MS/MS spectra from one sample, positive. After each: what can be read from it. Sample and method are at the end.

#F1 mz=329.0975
strong (>30%): 168.066 [C8H10NO3+] 186.077 [C8H12NO4+] 283.093 [C12H15N2O6+] 311.124 329.098 [precursor]
medium (5-30%): 70.066 [C4H8N+] 72.082 [C4H10N+] 81.034 [C5H5O+] 84.045 [C4H6NO+] 84.081 [C5H10N+] 97.029 [C5H5O2+] 101.072 [C4H9N2O+] 102.055 [C4H8NO2+] 116.071 [C5H10NO2+] 126.056 [C6H8NO2+] 127.039 [C6H7O3+] 129.103 [C6H13N2O+] 130.050 [C5H8NO3+] 147.076 [C5H11N2O3+] 155.082 [C7H11N2O2+] 168.102 175.119 183.077 [C8H11N2O3+] 185.093 [C8H13N2O3+] 251.103 [C12H15N2O4+] 265.082 265.117 283.052 283.128 293.117 299.089 [C12H15N2O7+] 301.105 [C12H17N2O7+] 311.046 311.088 [C13H15N2O7+] 311.168 312.148
Assignment: Best formula C13H16N2O8 as [M+H]+; not identified further. Eluted at 227 s.

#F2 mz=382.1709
strong (>30%): 86.097 [C5H12N+] 132.102 [C6H14NO2+]
medium (5-30%): 150.092 [C9H12NO+] 214.108 [C10H16NO4+] 221.129 232.119 [C10H18NO5+] 364.157
Assignment: Tentative composition C15H28NO10+. Eluted at 235 s.

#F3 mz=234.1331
strong (>30%): 188.129 [C9H18NO3+]
medium (5-30%): 70.066 [C4H8N+] 72.081 [C4H10N+] 84.960 97.029 [C5H5O2+] 102.056 [C4H8NO2+] 142.123 [C8H16NO+] 175.028 188.092 [C8H14NO4+] 216.056 216.086 216.124 [C10H18NO4+] 217.098 234.134 [precursor]
weak (<5%): 85.029 [C4H5O2+] 86.061 [C4H8NO+] 86.097 [C5H12N+] 90.056 [C3H8NO2+] 110.072 115.040 [C5H7O3+] 117.055 [C5H9O3+] 118.087 [C5H12NO2+] 127.040 [C6H7O3+] 131.090 144.103 [C7H14NO2+] 156.077 206.072
Assignment: Likely formula C10H19NO5 ([M+H]+, ion C10H20NO5+). Likely class: Carboxylic acids and derivatives. Eluted at 233 s.

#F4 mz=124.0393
strong (>30%): 124.040 [precursor]
medium (5-30%): 96.053 112.040
weak (<5%): 68.050 [C4H6N+] 80.050 [C5H6N+] 94.029 [C5H4NO+] 95.049 96.045 [C5H6NO+] 122.024
Assignment: Ion formula C6H6NO2+; adduct and structure open. Eluted at 224 s.
Chance of each structure for C6H5NO2 [M+H]+: 5-hydroxypyridine-2-carbaldehyde, O=Cc1ccc(O)cn1, p=0.12; something else, p=0.88

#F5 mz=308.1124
strong (>30%): 97.029 [C5H5O2+] 107.050 [C7H7O+] 143.058 144.066 [C6H10NO3+] 165.055 [C9H9O3+] 262.107 308.114 [precursor]
medium (5-30%): 96.045 [C5H6NO+] 112.040 [C5H6NO2+] 119.049 [C8H7O+] 123.044 [C7H7O2+] 136.076 [C8H10NO+] 137.107 138.055 [C7H8NO2+] 147.044 [C9H7O2+] 156.066 [C7H10NO3+] 172.076 [C11H10NO+] 184.061 [C8H10NO4+] 187.076 [C12H11O2+] 202.071 [C8H12NO5+] 214.087 [C13H12NO2+] 218.082 [C12H12NO3+] 260.092 [C14H14NO4+] 290.153
weak (<5%): 70.066 [C4H8N+] 81.034 [C5H5O+] 84.045 [C4H6NO+] 110.061 [C6H8NO+] 145.066 [C10H9O+] 146.060 [C9H8NO+] 192.066 [C10H10NO3+] 226.088 232.098 [C13H14NO3+] 244.098 [C14H14NO3+] 248.102
Assignment: Ion formula C15H18NO6+; adduct and structure open. Likely class: Carboxylic acids and derivatives. Eluted at 229 s.

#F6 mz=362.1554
strong (>30%): 72.082 [C4H10N+] 130.087 [C6H12NO2+] 201.124 [C9H17N2O3+] 245.078 [C9H13N2O6+]
medium (5-30%): 81.034 [C5H5O+] 84.045 [C4H6NO+] 84.081 [C5H10N+] 86.097 [C5H12N+] 97.029 [C5H5O2+] 102.056 [C4H8NO2+] 123.045 [C7H7O2+] 130.051 [C5H8NO3+] 132.102 [C6H14NO2+] 134.045 [C4H8NO4+] 170.082 [C8H12NO3+] 182.082 [C9H12NO3+] 187.072 [C7H11N2O4+] 199.072 [C8H11N2O4+] 200.051 200.074 200.092 [C9H14NO4+] 201.090 205.082 [C7H13N2O5+] 218.061 218.101 229.119 [C10H17N2O4+] 259.129 [C11H19N2O5+] 265.009 272.072 272.112 283.020 326.124 344.137
weak (<5%): 142.087 [C7H12NO2+] 255.086 [C12H15O6+] 344.976
Assignment: Likely formula C14H23N3O8 ([M+H]+, ion C14H24N3O8+). Eluted at 233 s.

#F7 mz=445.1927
strong (>30%): 70.066 [C4H8N+] 199.108 [C9H15N2O3+] 227.103 [C10H15N2O4+]
medium (5-30%): 102.056 [C4H8NO2+] 148.061 [C5H10NO4+] 183.078 [C8H11N2O3+] 201.088 [C8H13N2O4+] 219.099 [C8H15N2O5+] 298.141 [C13H20N3O5+] 427.179 445.195 [precursor]
weak (<5%): 359.027
Assignment: Likely formula C18H28N4O9 ([M+H]+, ion C18H29N4O9+). Eluted at 231 s.

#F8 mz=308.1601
strong (>30%): 97.029 [C5H5O2+] 107.050 [C7H7O+] 123.044 [C7H7O2+] 143.058 144.066 [C6H10NO3+] 147.044 [C9H7O2+] 165.055 [C9H9O3+] 214.087 [C13H12NO2+] 262.108 [C14H16NO4+] 308.161 [precursor]
medium (5-30%): 81.034 [C5H5O+] 84.045 [C4H6NO+] 96.045 [C5H6NO+] 112.040 [C5H6NO2+] 119.050 [C8H7O+] 126.056 [C6H8NO2+] 127.040 [C6H7O3+] 136.076 [C8H10NO+] 137.108 [C8H13N2+] 138.055 [C7H8NO2+] 146.060 [C9H8NO+] 156.066 [C7H10NO3+] 172.076 [C11H10NO+] 184.061 [C8H10NO4+] 187.076 [C12H11O2+] 202.071 218.082 [C12H12NO3+] 226.087 [C14H12NO2+] 232.097 [C13H14NO3+] 244.097 260.092 290.153
weak (<5%): 110.061 [C6H8NO+] 145.065 194.081 [C10H12NO3+] 248.104 [C12H14N3O3+]
Assignment: C15H22N3O4+ fits the precursor and fragments; [M+H]+ of C15H21N3O4. Structure not assigned. Eluted at 225 s.

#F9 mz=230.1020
strong (>30%): 86.061 [C4H8NO+] 98.061 [C5H8NO+] 182.082 [C9H12NO3+] 194.082 [C10H12NO3+] 212.092 [C10H14NO4+]
medium (5-30%): 97.029 [C5H5O2+] 109.029 [C6H5O2+] 230.103 [precursor]
Assignment: Ion formula C10H16NO5+; adduct and structure open. Eluted at 234 s.

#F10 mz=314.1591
strong (>30%): 296.150 [C15H22NO5+]
medium (5-30%): 164.107 [C10H14NO+] 165.055 [C9H9O3+] 168.066 [C8H10NO3+] 182.079 296.076 296.116 297.152 314.163 [precursor]
weak (<5%): 153.041 [C4H9O6+] 251.103
Assignment: Tentative composition C15H24NO6+. Eluted at 226 s.

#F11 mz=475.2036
strong (>30%): 70.066 [C4H8N+] 128.071 [C6H10NO2+] 199.109 [C9H15N2O3+] 227.104 [C10H15N2O4+] 457.186
medium (5-30%): 81.034 [C5H5O+] 84.045 [C4H6NO+] 85.029 [C4H5O2+] 148.060 165.055 [C9H9O3+] 182.080 213.088 [C9H13N2O4+] 231.098 [C9H15N2O5+] 249.108 250.981 268.805 278.065 310.138 328.148 342.129 439.167 458.127
Assignment: Likely formula C19H30N4O10 ([M+H]+, ion C19H31N4O10+). Likely class: Polypeptides. Eluted at 227 s.

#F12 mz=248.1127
strong (>30%): 86.061 [C4H8NO+] 182.082 [C9H12NO3+] 194.082 [C10H12NO3+] 212.092 [C10H14NO4+] 230.103 [C10H16NO5+]
medium (5-30%): 57.034 [C3H5O+] 75.045 [C3H7O2+] 86.097 [C5H12N+] 87.100 97.029 [C5H5O2+] 98.061 [C5H8NO+] 129.019 [C5H5O4+] 130.087 [C6H12NO2+] 131.090 139.003 157.014 175.978 177.034 184.061 [C8H10NO4+] 188.059 188.092 [C8H14NO4+] 191.972 195.044 202.070 202.106 230.138 231.050 248.115 [precursor]
weak (<5%): 109.029 [C6H5O2+] 117.055 [C5H9O3+] 135.024 195.085
Assignment: Likely formula C10H17NO6 ([M+H]+, ion C10H18NO6+). Eluted at 224 s.
Chance of each structure for C10H17NO6 [M+H]+: 1-[(2,3,4,5-tetrahydroxyoxan-2-yl)methyl]pyrrolidin-2-one, O=C1CCCN1CC1(O)OCC(O)C(O)C1O, p=0.24; O=C1CCCN1CC1(O)OC(CO)C(O)C1O (in silico), p=0.09; something else, p=0.67

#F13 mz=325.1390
strong (>30%): 136.076 [C8H10NO+] 148.076 [C9H10NO+] 165.055 [C9H9O3+] 182.082 [C9H12NO3+] 280.119 [C14H18NO5+] 308.113 [C15H18NO6+]
medium (5-30%): 69.034 [C4H5O+] 85.029 [C4H5O2+] 97.029 [C5H5O2+] 107.050 [C7H7O+] 123.044 [C7H7O2+] 127.039 [C6H7O3+] 143.058 144.066 [C6H10NO3+] 147.044 [C9H7O2+] 160.076 [C10H10NO+] 161.069 162.076 [C6H12NO4+] 194.082 [C10H12NO3+] 202.070 214.087 [C13H12NO2+] 260.092 [C14H14NO4+] 262.108 [C14H16NO4+] 325.140 [precursor]
weak (<5%): 119.050 [C8H7O+] 184.060 [C8H10NO4+] 298.129 [C14H20NO6+]
Assignment: Ion formula C15H21N2O6+; adduct and structure open. Eluted at 228 s.

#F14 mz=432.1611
strong (>30%): 128.071 [C6H10NO2+]
medium (5-30%): 185.129 [C9H17N2O2+] 257.114 [C11H17N2O5+] 432.158 [precursor]
weak (<5%): 285.109 [C12H17N2O6+]
Assignment: Tentative composition C17H26N3O10+. Eluted at 231 s.

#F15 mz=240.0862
strong (>30%): 84.045 [C4H6NO+] 165.055 [C9H9O3+] 194.081 [C10H12NO3+]
medium (5-30%): 119.050 [C8H7O+] 123.045 [C7H7O2+] 130.050 [C5H8NO3+] 147.044 [C9H7O2+] 148.076 [C9H10NO+] 240.087 [precursor]
weak (<5%): 129.066
Assignment: Likely formula C11H13NO5 ([M+H]+, ion C11H14NO5+). Likely class: Carboxylic acids and derivatives. Eluted at 234 s.
Chance of each structure for C11H13NO5 [M+H]+: 2-(carboxymethylamino)-3-(4-hydroxyphenyl)propanoic acid, O=C(O)CNC(Cc1ccc(O)cc1)C(=O)O, p=0.21; something else, p=0.79

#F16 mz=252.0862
strong (>30%): 206.082 [C11H12NO3+] 252.087 [precursor]
medium (5-30%): 70.066 [C4H8N+] 72.082 [C4H10N+] 84.045 [C4H6NO+] 86.097 96.045 [C5H6NO+] 97.029 [C5H5O2+] 98.061 [C5H8NO+] 110.072 114.092 151.055 152.058 156.077 158.082 207.084 208.098 [C11H14NO3+] 216.066 [C12H10NO3+] 234.074 234.114 235.109
weak (<5%): 84.081 [C5H10N+] 114.056 [C5H8NO2+] 150.092 [C9H12NO+] 160.076 [C10H10NO+] 178.087 [C10H12NO2+] 216.087
Assignment: Ion formula C12H14NO5+; adduct and structure open. Eluted at 231 s.

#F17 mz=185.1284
strong (>30%): 140.107 [C8H14NO+] 185.129 [precursor]
medium (5-30%): 70.066 [C4H8N+] 139.123 [C8H15N2+] 167.118 [C9H15N2O+]
weak (<5%): 86.061 [C4H8NO+]
Assignment: Ion formula C9H17N2O2+; adduct and structure open. Eluted at 227 s.

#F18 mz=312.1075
strong (>30%): 111.045 [C6H7O2+]
medium (5-30%): 83.050 [C5H7O+] 136.040 [C7H6NO2+] 169.036 202.108 276.091
weak (<5%): 70.066 [C4H8N+] 312.112 [precursor]
Assignment: Likely formula C14H17NO7 ([M+H]+, ion C14H18NO7+). Eluted at 231 s.

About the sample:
Source given for the study: cereal vinegar sediment (food)
Instrument: Q Exactive HF-X
Study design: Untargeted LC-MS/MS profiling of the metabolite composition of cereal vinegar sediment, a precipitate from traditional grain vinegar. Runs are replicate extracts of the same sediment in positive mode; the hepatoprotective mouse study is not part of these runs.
Method: positive mode, HSS T3, Q Exactive HF-X
Material: cereal vinegar sediment
Extract: 80% methanol
Dataset: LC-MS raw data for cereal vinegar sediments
